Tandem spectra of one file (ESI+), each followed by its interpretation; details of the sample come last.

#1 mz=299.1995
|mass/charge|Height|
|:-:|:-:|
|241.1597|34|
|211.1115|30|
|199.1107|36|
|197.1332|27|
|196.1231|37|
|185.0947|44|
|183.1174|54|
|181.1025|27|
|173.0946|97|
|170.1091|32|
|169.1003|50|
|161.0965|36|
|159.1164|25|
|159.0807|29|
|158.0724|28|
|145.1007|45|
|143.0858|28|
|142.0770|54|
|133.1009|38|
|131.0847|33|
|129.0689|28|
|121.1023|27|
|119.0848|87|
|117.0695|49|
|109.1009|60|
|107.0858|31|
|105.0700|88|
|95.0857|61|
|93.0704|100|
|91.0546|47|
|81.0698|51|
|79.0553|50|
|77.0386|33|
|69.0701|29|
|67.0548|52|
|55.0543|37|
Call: Composition C20H27O2+; not identified further. Confidence 1.00. Retention time: 481 s.
Peak assignments: 55.0543 = C4H7+ | 67.0548 = C5H7+ | 69.0701 = C5H9+ | 77.0386 = C6H5+ | 79.0553 = C6H7+ | 81.0698 = C6H9+ | 91.0546 = C7H7+ | 93.0704 = C7H9+ | 95.0857 = C7H11+ | 105.0700 = C8H9+ | 107.0858 = C8H11+ | 109.1009 = C8H13+ | 117.0695 = C9H9+ | 119.0848 = C9H11+ | 131.0847 = C10H11+ | 133.1009 = C10H13+ | 142.0770 = C11H10+• | 143.0858 = C11H11+ | 145.1007 = C11H13+ | 158.0724 = C11H10O+• | 159.0807 = C11H11O+ | 159.1164 = C12H15+ | 161.0965 = C11H13O+ | 169.1003 = C13H13+ | 170.1091 = C13H14+• | 183.1174 = C14H15+ | 197.1332 = C15H17+ | 211.1115 = C15H15O+ (loss of C5H12O) | 241.1597 = C17H21O+ (loss of C3H6O)

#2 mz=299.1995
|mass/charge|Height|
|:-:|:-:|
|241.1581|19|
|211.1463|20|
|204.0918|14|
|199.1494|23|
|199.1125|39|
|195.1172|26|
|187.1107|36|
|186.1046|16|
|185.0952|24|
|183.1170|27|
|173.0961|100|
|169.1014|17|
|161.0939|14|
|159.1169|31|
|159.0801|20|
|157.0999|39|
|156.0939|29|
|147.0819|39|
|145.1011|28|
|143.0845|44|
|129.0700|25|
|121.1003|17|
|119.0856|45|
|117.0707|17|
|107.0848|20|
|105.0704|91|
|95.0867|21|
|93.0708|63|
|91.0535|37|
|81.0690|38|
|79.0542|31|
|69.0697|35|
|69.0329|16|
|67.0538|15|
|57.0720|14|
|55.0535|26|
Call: Composition C20H27O2+; not identified further. Confidence 1.00. Retention time: 484 s.
Peak assignments: 55.0535 = C4H7+ | 67.0538 = C5H7+ | 69.0329 = C4H5O+ | 69.0697 = C5H9+ | 79.0542 = C6H7+ | 81.0690 = C6H9+ | 91.0535 = C7H7+ | 93.0708 = C7H9+ | 105.0704 = C8H9+ | 107.0848 = C8H11+ | 117.0707 = C9H9+ | 119.0856 = C9H11+ | 121.1003 = C9H13+ | 129.0700 = C10H9+ | 145.1011 = C11H13+ | 156.0939 = C12H12+• | 159.0801 = C11H11O+ | 159.1169 = C12H15+ | 169.1014 = C13H13+ | 173.0961 = C12H13O+ | 183.1170 = C14H15+ | 185.0952 = C13H13O+ | 186.1046 = C13H14O+• | 195.1172 = C15H15+ | 199.1125 = C14H15O+ | 241.1581 = C17H21O+ (loss of C3H6O)

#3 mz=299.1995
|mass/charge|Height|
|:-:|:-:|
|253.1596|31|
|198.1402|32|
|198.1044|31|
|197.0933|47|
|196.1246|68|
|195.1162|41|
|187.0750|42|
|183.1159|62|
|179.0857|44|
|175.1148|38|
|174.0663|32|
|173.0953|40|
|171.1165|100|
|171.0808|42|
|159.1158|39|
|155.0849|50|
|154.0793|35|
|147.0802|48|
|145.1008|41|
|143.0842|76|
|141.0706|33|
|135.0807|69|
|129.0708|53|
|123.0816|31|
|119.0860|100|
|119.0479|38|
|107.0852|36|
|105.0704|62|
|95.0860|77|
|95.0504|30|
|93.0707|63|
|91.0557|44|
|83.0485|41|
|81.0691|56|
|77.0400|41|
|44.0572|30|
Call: Composition C20H27O2+; not identified further. Confidence 1.00. Retention time: 488 s.
Structure candidates for C20H26O2 [M+H]+, most likely first: 0.14 Norethindrone, C#CC1(O)CCC2C3CCC4=CC(=O)CCC4C3CCC21C | 0.86 something else
Peak assignments: 81.0691 = C6H9+ | 83.0485 = C5H7O+ | 93.0707 = C7H9+ | 95.0860 = C7H11+ | 105.0704 = C8H9+ | 107.0852 = C8H11+ | 119.0860 = C9H11+ | 129.0708 = C10H9+ | 135.0807 = C9H11O+ | 141.0706 = C11H9+ | 145.1008 = C11H13+ | 147.0802 = C10H11O+ | 155.0849 = C12H11+ | 171.0808 = C12H11O+ | 171.1165 = C13H15+ | 173.0953 = C12H13O+ | 183.1159 = C14H15+ | 187.0750 = C12H11O2+ | 195.1162 = C15H15+ | 196.1246 = C15H16+• | 198.1044 = C14H14O+• | 198.1402 = C15H18+• | 253.1596 = C18H21O+ (loss of C2H6O)

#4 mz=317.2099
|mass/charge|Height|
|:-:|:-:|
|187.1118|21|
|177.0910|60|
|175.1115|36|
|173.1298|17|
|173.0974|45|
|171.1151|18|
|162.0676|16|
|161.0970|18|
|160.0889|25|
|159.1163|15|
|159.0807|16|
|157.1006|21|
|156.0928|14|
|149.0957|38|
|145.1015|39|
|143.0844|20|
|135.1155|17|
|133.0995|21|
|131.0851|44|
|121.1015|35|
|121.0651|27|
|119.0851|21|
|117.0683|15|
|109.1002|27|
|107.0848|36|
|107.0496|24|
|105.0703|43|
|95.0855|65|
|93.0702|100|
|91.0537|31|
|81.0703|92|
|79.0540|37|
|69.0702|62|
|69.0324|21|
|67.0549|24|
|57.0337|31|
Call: Likely formula C20H28O3 ([M+H]+, ion C20H29O3+). Confidence 0.85. Retention time: 488 s.
Structure candidates for C20H28O3 [M+H]+, most likely first: 0.16 hydroxyretinoate, CC(C=CC1=C(C)C(O)CCC1(C)C)=CC=CC(C)=CC(=O)O | 0.08 CC(C)c1ccc2c(c1)C(O)CC1C(C)(C(=O)O)CCCC21C | 0.07 C=CC1(C)CC2CCC3C(C)(C(=O)O)CCCC3(C)C2=CC1=O | 0.04 C=CC1=C(C)C(=O)C=C2C1(O)CCC1C2(C)CCC(O)C1(C)C | 0.65 something else
Peak assignments: 57.0337 = C3H5O+ | 67.0549 = C5H7+ | 69.0702 = C5H9+ | 79.0540 = C6H7+ | 81.0703 = C6H9+ | 91.0537 = C7H7+ | 93.0702 = C7H9+ | 95.0855 = C7H11+ | 105.0703 = C8H9+ | 107.0496 = C7H7O+ | 107.0848 = C8H11+ | 119.0851 = C9H11+ | 121.0651 = C8H9O+ | 121.1015 = C9H13+ | 131.0851 = C10H11+ | 145.1015 = C11H13+ | 149.0957 = C10H13O+ | 156.0928 = C12H12+• | 157.1006 = C12H13+ | 159.0807 = C11H11O+ | 159.1163 = C12H15+ | 160.0889 = C11H12O+• | 161.0970 = C11H13O+ | 162.0676 = C10H10O2+• | 175.1115 = C12H15O+ | 177.0910 = C11H13O2+ | 187.1118 = C13H15O+

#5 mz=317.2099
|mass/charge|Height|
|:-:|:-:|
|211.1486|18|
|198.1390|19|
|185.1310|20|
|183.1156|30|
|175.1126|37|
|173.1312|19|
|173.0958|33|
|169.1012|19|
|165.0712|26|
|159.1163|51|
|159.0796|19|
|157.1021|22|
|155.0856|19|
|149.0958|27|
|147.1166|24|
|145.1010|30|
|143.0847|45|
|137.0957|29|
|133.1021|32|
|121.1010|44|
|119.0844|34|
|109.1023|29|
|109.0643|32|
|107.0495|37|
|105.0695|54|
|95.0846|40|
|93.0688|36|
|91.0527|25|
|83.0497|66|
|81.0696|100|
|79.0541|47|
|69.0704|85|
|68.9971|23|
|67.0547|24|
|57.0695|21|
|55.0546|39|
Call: Likely formula C20H28O3 ([M+H]+, ion C20H29O3+). Confidence 0.71. Retention time: 492 s.
Peak assignments: 55.0546 = C4H7+ | 57.0695 = C4H9+ | 67.0547 = C5H7+ | 68.9971 = C3HO2+ | 69.0704 = C5H9+ | 79.0541 = C6H7+ | 81.0696 = C6H9+ | 83.0497 = C5H7O+ | 95.0846 = C7H11+ | 105.0695 = C8H9+ | 107.0495 = C7H7O+ | 109.0643 = C7H9O+ | 121.1010 = C9H13+ | 133.1021 = C10H13+ | 137.0957 = C9H13O+ | 143.0847 = C11H11+ | 145.1010 = C11H13+ | 147.1166 = C11H15+ | 149.0958 = C10H13O+ | 155.0856 = C12H11+ | 157.1021 = C12H13+ | 159.0796 = C11H11O+ | 159.1163 = C12H15+ | 169.1012 = C13H13+ | 173.0958 = C12H13O+ | 175.1126 = C12H15O+ | 211.1486 = C16H19+

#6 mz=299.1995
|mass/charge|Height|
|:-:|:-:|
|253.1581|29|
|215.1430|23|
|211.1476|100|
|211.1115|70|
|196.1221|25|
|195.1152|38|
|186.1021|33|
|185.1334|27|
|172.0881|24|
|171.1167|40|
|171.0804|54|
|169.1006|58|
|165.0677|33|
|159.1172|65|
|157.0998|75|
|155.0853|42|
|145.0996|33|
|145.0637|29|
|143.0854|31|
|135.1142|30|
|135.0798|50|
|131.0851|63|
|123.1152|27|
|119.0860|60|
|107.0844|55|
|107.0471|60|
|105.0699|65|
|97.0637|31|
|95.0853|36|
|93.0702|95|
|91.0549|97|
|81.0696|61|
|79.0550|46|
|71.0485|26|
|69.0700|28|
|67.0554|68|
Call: Composition C20H27O2+; not identified further. Confidence 0.98. Retention time: 493 s.
Peak assignments: 69.0700 = C5H9+ | 71.0485 = C4H7O+ | 79.0550 = C6H7+ | 81.0696 = C6H9+ | 91.0549 = C7H7+ | 93.0702 = C7H9+ | 95.0853 = C7H11+ | 105.0699 = C8H9+ | 119.0860 = C9H11+ | 131.0851 = C10H11+ | 135.0798 = C9H11O+ | 143.0854 = C11H11+ | 155.0853 = C12H11+ | 159.1172 = C12H15+ | 169.1006 = C13H13+ | 171.0804 = C12H11O+ | 171.1167 = C13H15+ | 172.0881 = C12H12O+• | 185.1334 = C14H17+ | 211.1115 = C15H15O+ (loss of C5H12O) | 211.1476 = C16H19+ (loss of C4H8O2) | 215.1430 = C15H19O+ (loss of C5H8O) | 253.1581 = C18H21O+ (loss of C2H6O)

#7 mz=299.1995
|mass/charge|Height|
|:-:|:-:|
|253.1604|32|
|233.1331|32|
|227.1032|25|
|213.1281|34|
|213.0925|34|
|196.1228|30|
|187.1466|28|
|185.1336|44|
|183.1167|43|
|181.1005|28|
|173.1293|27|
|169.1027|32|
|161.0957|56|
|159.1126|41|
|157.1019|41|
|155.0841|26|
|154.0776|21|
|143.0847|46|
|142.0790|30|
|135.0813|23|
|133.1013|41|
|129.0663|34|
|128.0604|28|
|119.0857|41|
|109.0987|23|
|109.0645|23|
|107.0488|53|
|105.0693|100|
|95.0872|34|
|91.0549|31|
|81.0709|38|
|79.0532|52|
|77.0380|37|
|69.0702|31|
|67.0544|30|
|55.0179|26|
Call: Composition C20H27O2+; not identified further. Confidence 0.99. Retention time: 494 s.
Peak assignments: 55.0179 = C3H3O+ | 67.0544 = C5H7+ | 69.0702 = C5H9+ | 77.0380 = C6H5+ | 81.0709 = C6H9+ | 91.0549 = C7H7+ | 105.0693 = C8H9+ | 107.0488 = C7H7O+ | 109.0645 = C7H9O+ | 119.0857 = C9H11+ | 133.1013 = C10H13+ | 135.0813 = C9H11O+ | 143.0847 = C11H11+ | 154.0776 = C12H10+• | 157.1019 = C12H13+ | 161.0957 = C11H13O+ | 181.1005 = C14H13+ | 183.1167 = C14H15+ | 213.1281 = C15H17O+ (loss of C5H10O) | 233.1331 = C18H17+ (loss of C2H10O2)

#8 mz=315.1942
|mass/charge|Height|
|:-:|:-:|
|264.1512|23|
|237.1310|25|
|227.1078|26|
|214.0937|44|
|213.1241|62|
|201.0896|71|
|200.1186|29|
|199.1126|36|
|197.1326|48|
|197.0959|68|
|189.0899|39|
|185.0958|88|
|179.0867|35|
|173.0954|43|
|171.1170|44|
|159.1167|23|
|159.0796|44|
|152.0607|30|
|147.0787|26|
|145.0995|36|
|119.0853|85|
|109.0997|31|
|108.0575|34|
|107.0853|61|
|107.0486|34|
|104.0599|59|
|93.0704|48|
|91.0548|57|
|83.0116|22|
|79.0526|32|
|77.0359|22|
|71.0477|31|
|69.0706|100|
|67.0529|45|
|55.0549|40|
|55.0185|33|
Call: Composition C20H27O3+; not identified further. Confidence 0.97. Retention time: 494 s.
Peak assignments: 55.0185 = C3H3O+ | 55.0549 = C4H7+ | 69.0706 = C5H9+ | 91.0548 = C7H7+ | 93.0704 = C7H9+ | 107.0486 = C7H7O+ | 107.0853 = C8H11+ | 108.0575 = C7H8O+• | 119.0853 = C9H11+ | 159.0796 = C11H11O+ | 159.1167 = C12H15+ | 171.1170 = C13H15+ | 173.0954 = C12H13O+ | 185.0958 = C13H13O+ | 197.0959 = C14H13O+ | 197.1326 = C15H17+ | 199.1126 = C14H15O+ | 264.1512 = C19H20O+•

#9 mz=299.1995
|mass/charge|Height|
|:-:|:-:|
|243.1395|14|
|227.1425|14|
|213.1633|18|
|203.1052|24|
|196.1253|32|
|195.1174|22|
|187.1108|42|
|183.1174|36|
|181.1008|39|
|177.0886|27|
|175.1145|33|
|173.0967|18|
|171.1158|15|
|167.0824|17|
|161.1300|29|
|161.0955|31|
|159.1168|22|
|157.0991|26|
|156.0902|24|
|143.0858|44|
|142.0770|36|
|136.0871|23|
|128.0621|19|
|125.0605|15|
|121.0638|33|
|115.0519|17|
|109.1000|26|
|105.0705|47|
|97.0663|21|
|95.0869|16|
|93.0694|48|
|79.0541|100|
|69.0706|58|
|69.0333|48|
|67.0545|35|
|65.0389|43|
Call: Composition C20H27O2+; not identified further. Confidence 0.98. Retention time: 497 s.
Peak assignments: 65.0389 = C5H5+ | 67.0545 = C5H7+ | 69.0333 = C4H5O+ | 69.0706 = C5H9+ | 79.0541 = C6H7+ | 93.0694 = C7H9+ | 105.0705 = C8H9+ | 125.0605 = C7H9O2+ | 128.0621 = C10H8+• | 142.0770 = C11H10+• | 143.0858 = C11H11+ | 159.1168 = C12H15+ | 161.0955 = C11H13O+ | 173.0967 = C12H13O+ | 181.1008 = C14H13+ | 183.1174 = C14H15+ | 195.1174 = C15H15+ | 196.1253 = C15H16+• | 213.1633 = C16H21+ (loss of C4H6O2) | 227.1425 = C16H19O+ (loss of C4H8O)

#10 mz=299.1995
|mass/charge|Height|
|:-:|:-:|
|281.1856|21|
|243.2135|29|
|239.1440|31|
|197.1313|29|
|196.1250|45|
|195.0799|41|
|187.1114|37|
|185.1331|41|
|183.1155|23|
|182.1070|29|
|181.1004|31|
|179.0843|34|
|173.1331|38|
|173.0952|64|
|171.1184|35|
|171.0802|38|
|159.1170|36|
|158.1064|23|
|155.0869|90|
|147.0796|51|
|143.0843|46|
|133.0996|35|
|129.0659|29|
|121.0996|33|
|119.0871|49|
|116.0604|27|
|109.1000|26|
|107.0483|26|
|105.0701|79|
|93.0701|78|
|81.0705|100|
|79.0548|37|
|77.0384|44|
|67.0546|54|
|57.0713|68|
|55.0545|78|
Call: Composition C20H27O2+; not identified further. Confidence 0.98. Retention time: 498 s.
Peak assignments: 55.0545 = C4H7+ | 67.0546 = C5H7+ | 77.0384 = C6H5+ | 79.0548 = C6H7+ | 81.0705 = C6H9+ | 93.0701 = C7H9+ | 105.0701 = C8H9+ | 107.0483 = C7H7O+ | 147.0796 = C10H11O+ | 159.1170 = C12H15+ | 171.0802 = C12H11O+ | 173.1331 = C13H17+ | 181.1004 = C14H13+ | 185.1331 = C14H17+ | 187.1114 = C13H15O+ | 196.1250 = C15H16+• | 239.1440 = C17H19O+ (loss of C3H8O)

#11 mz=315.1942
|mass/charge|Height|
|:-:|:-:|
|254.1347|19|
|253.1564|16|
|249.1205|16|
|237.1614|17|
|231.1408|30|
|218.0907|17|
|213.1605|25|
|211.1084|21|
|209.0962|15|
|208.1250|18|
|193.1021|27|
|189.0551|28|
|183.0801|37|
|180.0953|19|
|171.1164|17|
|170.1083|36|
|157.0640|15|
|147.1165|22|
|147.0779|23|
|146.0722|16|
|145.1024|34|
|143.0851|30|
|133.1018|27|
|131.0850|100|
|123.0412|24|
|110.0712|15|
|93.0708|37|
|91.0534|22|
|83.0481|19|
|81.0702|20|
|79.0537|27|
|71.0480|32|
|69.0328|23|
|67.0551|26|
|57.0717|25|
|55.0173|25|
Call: Composition C20H27O3+; not identified further. Confidence 0.97. Retention time: 498 s.
Peak assignments: 55.0173 = C3H3O+ | 67.0551 = C5H7+ | 69.0328 = C4H5O+ | 79.0537 = C6H7+ | 81.0702 = C6H9+ | 91.0534 = C7H7+ | 93.0708 = C7H9+ | 131.0850 = C10H11+ | 133.1018 = C10H13+ | 143.0851 = C11H11+ | 146.0722 = C10H10O+• | 147.1165 = C11H15+ | 157.0640 = C11H9O+ | 170.1083 = C13H14+• | 171.1164 = C13H15+ | 183.0801 = C13H11O+ | 189.0551 = C11H9O3+ | 208.1250 = C16H16+•

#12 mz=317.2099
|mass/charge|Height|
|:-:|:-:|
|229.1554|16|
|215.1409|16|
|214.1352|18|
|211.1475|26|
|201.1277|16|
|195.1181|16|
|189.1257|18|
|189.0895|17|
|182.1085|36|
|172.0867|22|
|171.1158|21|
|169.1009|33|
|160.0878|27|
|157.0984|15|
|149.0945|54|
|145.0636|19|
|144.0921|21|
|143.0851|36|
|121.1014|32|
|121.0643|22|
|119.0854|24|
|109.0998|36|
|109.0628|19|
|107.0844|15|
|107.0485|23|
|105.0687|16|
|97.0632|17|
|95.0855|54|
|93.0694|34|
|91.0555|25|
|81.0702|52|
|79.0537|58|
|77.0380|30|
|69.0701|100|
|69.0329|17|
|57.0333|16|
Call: Likely formula C20H28O3 ([M+H]+, ion C20H29O3+). Confidence 0.94. Retention time: 502 s.
Structure candidates for C20H28O3 [M+H]+, most likely first: 0.16 hydroxyretinoate, CC(C=CC1=C(C)C(O)CCC1(C)C)=CC=CC(C)=CC(=O)O | 0.10 Cinerin i, CC=CCC1=C(C)C(OC(=O)C2C(C=C(C)C)C2(C)C)CC1=O | 0.05 CC(=CC=CC(C)=CC(=O)O)C=C(O)C1=C(C)CCCC1(C)C | 0.03 Hardwickic acid, CC1CCC2(C)C(C(=O)O)=CCCC2C1(C)CCc1ccoc1 | 0.66 something else
Peak assignments: 57.0333 = C3H5O+ | 69.0329 = C4H5O+ | 69.0701 = C5H9+ | 77.0380 = C6H5+ | 79.0537 = C6H7+ | 81.0702 = C6H9+ | 93.0694 = C7H9+ | 95.0855 = C7H11+ | 107.0485 = C7H7O+ | 119.0854 = C9H11+ | 121.0643 = C8H9O+ | 121.1014 = C9H13+ | 143.0851 = C11H11+ | 160.0878 = C11H12O+• | 169.1009 = C13H13+ | 182.1085 = C14H14+• | 201.1277 = C14H17O+ | 211.1475 = C16H19+ | 214.1352 = C15H18O+•

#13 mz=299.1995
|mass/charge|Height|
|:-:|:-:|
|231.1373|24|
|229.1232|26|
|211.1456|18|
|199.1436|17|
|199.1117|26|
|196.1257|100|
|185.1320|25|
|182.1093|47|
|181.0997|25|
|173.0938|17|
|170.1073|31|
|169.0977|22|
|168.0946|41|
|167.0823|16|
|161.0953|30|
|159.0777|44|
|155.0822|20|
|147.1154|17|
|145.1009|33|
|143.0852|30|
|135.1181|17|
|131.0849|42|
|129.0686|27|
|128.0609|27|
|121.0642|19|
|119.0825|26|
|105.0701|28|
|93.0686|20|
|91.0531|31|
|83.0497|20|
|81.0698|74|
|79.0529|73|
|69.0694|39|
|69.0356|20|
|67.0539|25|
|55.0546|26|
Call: Composition C20H27O2+; not identified further. Confidence 1.00. Retention time: 502 s.
Peak assignments: 55.0546 = C4H7+ | 67.0539 = C5H7+ | 69.0694 = C5H9+ | 81.0698 = C6H9+ | 83.0497 = C5H7O+ | 105.0701 = C8H9+ | 121.0642 = C8H9O+ | 131.0849 = C10H11+ | 143.0852 = C11H11+ | 145.1009 = C11H13+ | 161.0953 = C11H13O+ | 182.1093 = C14H14+• | 185.1320 = C14H17+ | 196.1257 = C15H16+• | 199.1117 = C14H15O+ | 229.1232 = C15H17O2+ (loss of C5H10) | 231.1373 = C15H19O2+ (loss of C5H8)

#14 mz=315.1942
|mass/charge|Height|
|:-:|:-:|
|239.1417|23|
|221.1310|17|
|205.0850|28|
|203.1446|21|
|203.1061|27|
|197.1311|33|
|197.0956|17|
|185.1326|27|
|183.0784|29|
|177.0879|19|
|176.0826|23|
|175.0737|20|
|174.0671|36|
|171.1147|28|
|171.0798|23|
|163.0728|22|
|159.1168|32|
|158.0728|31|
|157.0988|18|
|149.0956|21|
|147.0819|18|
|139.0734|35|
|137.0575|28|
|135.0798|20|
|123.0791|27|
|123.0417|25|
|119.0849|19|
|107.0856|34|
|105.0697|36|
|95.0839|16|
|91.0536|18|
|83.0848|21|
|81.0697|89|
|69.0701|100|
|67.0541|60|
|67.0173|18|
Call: Composition C20H27O3+; not identified further. Confidence 1.00. Retention time: 502 s.
Structure candidates for C20H26O3 [M+H]+, most likely first: 0.24 4-Oxoretinoic acid, CC(C=CC1=C(C)C(=O)CCC1(C)C)=CC=CC(C)=CC(=O)O | 0.76 something else
Peak assignments: 67.0173 = C4H3O+ | 67.0541 = C5H7+ | 69.0701 = C5H9+ | 81.0697 = C6H9+ | 83.0848 = C6H11+ | 91.0536 = C7H7+ | 105.0697 = C8H9+ | 107.0856 = C8H11+ | 119.0849 = C9H11+ | 135.0798 = C9H11O+ | 149.0956 = C10H13O+ | 158.0728 = C11H10O+• | 159.1168 = C12H15+ | 171.0798 = C12H11O+ | 174.0671 = C11H10O2+• | 176.0826 = C11H12O2+• | 185.1326 = C14H17+ | 197.0956 = C14H13O+ | 203.1061 = C13H15O2+ | 205.0850 = C12H13O3+

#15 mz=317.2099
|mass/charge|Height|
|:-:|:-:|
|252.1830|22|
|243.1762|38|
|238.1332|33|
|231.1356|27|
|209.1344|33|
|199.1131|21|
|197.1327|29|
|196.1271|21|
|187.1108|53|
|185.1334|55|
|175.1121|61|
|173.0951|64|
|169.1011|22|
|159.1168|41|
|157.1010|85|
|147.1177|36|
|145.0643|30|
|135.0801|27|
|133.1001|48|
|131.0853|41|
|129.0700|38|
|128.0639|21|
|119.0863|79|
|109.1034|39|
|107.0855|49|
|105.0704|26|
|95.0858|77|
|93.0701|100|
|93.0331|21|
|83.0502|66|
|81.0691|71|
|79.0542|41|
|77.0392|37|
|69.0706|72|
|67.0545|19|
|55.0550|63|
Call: Likely formula C20H28O3 ([M+H]+, ion C20H29O3+). Confidence 0.92. Retention time: 504 s.
Peak assignments: 55.0550 = C4H7+ | 67.0545 = C5H7+ | 69.0706 = C5H9+ | 77.0392 = C6H5+ | 79.0542 = C6H7+ | 81.0691 = C6H9+ | 83.0502 = C5H7O+ | 93.0331 = C6H5O+ | 93.0701 = C7H9+ | 95.0858 = C7H11+ | 105.0704 = C8H9+ | 107.0855 = C8H11+ | 119.0863 = C9H11+ | 129.0700 = C10H9+ | 131.0853 = C10H11+ | 135.0801 = C9H11O+ | 145.0643 = C10H9O+ | 147.1177 = C11H15+ | 157.1010 = C12H13+ | 159.1168 = C12H15+ | 169.1011 = C13H13+ | 175.1121 = C12H15O+ | 185.1334 = C14H17+ | 197.1327 = C15H17+

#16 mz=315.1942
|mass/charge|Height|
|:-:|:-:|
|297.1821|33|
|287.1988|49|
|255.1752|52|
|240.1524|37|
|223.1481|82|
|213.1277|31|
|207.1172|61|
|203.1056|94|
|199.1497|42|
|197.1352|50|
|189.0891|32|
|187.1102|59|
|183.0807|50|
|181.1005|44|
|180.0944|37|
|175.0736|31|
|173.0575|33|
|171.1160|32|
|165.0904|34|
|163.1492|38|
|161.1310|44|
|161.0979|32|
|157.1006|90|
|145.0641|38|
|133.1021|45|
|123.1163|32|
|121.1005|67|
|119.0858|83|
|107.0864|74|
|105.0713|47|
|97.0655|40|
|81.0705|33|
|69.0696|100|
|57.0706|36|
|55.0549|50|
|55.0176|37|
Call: Composition C20H27O3+; not identified further. Confidence 0.99. Retention time: 504 s.
Structure candidates for C20H26O3 [M+H]+, most likely first: 0.13 Taxodione, CC(C)C1=CC2=CC(=O)C3C(C)(C)CCCC3(C)C2=C(O)C1=O | 0.04 CC(C)C1=CC(=O)C2=C(C(=O)CC3C(C)(C)CCCC23C)C1=O | 0.83 something else
Peak assignments: 55.0176 = C3H3O+ | 55.0549 = C4H7+ | 57.0706 = C4H9+ | 69.0696 = C5H9+ | 81.0705 = C6H9+ | 97.0655 = C6H9O+ | 107.0864 = C8H11+ | 119.0858 = C9H11+ | 121.1005 = C9H13+ | 123.1163 = C9H15+ | 133.1021 = C10H13+ | 145.0641 = C10H9O+ | 157.1006 = C12H13+ | 165.0904 = C10H13O2+ | 171.1160 = C13H15+ | 180.0944 = C14H12+• | 181.1005 = C14H13+ | 183.0807 = C13H11O+ | 213.1277 = C15H17O+ | 223.1481 = C17H19+ (loss of C3H8O3) | 255.1752 = C18H23O+ (loss of C2H4O2)

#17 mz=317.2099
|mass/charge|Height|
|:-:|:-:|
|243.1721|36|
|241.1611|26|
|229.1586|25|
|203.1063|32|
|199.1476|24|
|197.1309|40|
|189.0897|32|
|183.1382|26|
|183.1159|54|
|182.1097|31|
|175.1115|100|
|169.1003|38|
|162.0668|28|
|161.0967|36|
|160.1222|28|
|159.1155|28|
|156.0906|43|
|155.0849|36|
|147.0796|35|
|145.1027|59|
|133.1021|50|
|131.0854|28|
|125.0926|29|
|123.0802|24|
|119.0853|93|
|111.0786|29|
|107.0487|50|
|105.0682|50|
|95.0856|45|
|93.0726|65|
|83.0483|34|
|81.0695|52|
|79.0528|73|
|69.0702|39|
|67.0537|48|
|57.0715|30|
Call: Composition C20H29O3+; not identified further. Confidence 1.00. Retention time: 506 s.
Structure candidates for C20H28O3 [M+H]+, most likely first: 0.19 Petasin, C=C(C)C1CC2(C)C(=CC1=O)CCC(OC(=O)C(C)=CC)C2C | 0.03 phomactin C, CC1=CCCC2(C)OC2C(=O)C2=CCC(C)C(C)(CC1)C2C=O | 0.78 something else
Peak assignments: 67.0537 = C5H7+ | 69.0702 = C5H9+ | 81.0695 = C6H9+ | 83.0483 = C5H7O+ | 95.0856 = C7H11+ | 107.0487 = C7H7O+ | 119.0853 = C9H11+ | 123.0802 = C8H11O+ | 131.0854 = C10H11+ | 133.1021 = C10H13+ | 147.0796 = C10H11O+ | 155.0849 = C12H11+ | 161.0967 = C11H13O+ | 162.0668 = C10H10O2+• | 169.1003 = C13H13+ | 175.1115 = C12H15O+ | 182.1097 = C14H14+• | 183.1382 = C11H19O2+ | 199.1476 = C15H19+ | 203.1063 = C13H15O2+ | 229.1586 = C16H21O+ (loss of C4H8O2)

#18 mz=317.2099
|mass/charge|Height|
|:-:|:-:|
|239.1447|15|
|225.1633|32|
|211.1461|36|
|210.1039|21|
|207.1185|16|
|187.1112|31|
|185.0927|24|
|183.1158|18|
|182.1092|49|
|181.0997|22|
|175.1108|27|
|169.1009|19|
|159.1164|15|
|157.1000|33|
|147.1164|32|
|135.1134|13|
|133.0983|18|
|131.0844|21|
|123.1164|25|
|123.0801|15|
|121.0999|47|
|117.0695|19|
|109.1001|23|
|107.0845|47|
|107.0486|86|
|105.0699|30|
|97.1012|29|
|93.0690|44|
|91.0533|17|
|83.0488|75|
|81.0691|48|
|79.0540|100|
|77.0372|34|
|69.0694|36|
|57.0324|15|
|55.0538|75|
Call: Composition C20H29O3+; not identified further. Confidence 1.00. Retention time: 507 s.
Structure candidates for C20H28O3 [M+H]+, most likely first: 0.09 hydroxyretinoate, CC(C=CC1=C(C)C(O)CCC1(C)C)=CC=CC(C)=CC(=O)O | 0.06 5,6-epoxyretinoate, CC(C=CC12OC1(C)CCCC2(C)C)=CC=CC(C)=CC(=O)O | 0.04 Cinerin i, CC=CCC1=C(C)C(OC(=O)C2C(C=C(C)C)C2(C)C)CC1=O | 0.81 something else
Peak assignments: 55.0538 = C4H7+ | 69.0694 = C5H9+ | 79.0540 = C6H7+ | 81.0691 = C6H9+ | 83.0488 = C5H7O+ | 93.0690 = C7H9+ | 97.1012 = C7H13+ | 105.0699 = C8H9+ | 107.0486 = C7H7O+ | 117.0695 = C9H9+ | 123.0801 = C8H11O+ | 123.1164 = C9H15+ | 147.1164 = C11H15+ | 159.1164 = C12H15+ | 169.1009 = C13H13+ | 182.1092 = C14H14+• | 187.1112 = C13H15O+ | 225.1633 = C17H21+ (loss of C3H8O3)

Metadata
Source: Sandwithia guyanensis
Mass spectrometer: 6520 Quadrupole Time-of-Flight LC/MS
Preparation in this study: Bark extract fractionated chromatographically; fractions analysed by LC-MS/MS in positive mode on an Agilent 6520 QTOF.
Material: bark
Fraction: F13
Title: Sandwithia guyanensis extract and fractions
